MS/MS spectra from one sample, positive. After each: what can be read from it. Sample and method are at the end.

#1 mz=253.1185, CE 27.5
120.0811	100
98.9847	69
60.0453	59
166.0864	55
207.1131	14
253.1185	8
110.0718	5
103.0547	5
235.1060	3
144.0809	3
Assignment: [M+H]+ of C12H16N2O4: Ser-phe, NC(CO)C(=O)NC(Cc1ccccc1)C(=O)O, or an isomer much like it. Likely class: Carboxylic acids and derivatives.
Ranked candidates for C12H16N2O4 [M+H]+: 0.91 Ser-phe, NC(CO)C(=O)NC(Cc1ccccc1)C(=O)O; 0.09 other

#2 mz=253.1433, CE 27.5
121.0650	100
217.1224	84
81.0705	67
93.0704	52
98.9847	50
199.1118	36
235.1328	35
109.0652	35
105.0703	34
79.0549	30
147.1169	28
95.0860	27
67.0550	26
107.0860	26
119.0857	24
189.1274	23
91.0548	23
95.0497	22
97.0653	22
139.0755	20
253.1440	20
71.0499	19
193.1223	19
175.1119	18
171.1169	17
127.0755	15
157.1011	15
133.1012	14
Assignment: Ion formula C14H21O4+; adduct and structure open.

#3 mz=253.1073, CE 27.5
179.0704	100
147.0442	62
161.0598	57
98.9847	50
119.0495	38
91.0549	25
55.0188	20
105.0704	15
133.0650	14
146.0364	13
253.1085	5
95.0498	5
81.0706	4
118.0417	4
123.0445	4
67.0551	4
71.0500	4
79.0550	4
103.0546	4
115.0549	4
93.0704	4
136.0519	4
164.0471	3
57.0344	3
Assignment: Peaks explained: 179.0704 C10H11O3+, 161.0598 C10H9O2+, 147.0442 C9H7O2+. Ion formula C13H17O5+; adduct and structure open.

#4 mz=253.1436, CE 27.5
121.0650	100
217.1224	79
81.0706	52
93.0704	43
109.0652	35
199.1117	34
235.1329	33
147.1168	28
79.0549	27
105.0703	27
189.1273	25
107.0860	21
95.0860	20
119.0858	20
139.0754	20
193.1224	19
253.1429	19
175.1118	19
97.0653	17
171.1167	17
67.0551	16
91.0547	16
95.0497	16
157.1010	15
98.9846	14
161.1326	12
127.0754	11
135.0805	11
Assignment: Ion formula C14H21O4+; adduct and structure open.

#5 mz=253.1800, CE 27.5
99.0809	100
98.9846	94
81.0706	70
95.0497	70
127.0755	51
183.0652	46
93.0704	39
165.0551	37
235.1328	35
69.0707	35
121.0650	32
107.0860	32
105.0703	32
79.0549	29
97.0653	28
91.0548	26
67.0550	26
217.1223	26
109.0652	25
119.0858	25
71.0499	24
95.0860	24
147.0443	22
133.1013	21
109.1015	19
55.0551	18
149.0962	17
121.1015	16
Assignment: C15H25O3+; most likely C15H24O3 as [M+H]+. No structure assigned.

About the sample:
Organism listed for the study: Platycodon grandiflorus
Instrument: Q Exactive
Data set: Reference metabolome of Platycodon grandiflorus, several tissues, redundant spectra removed
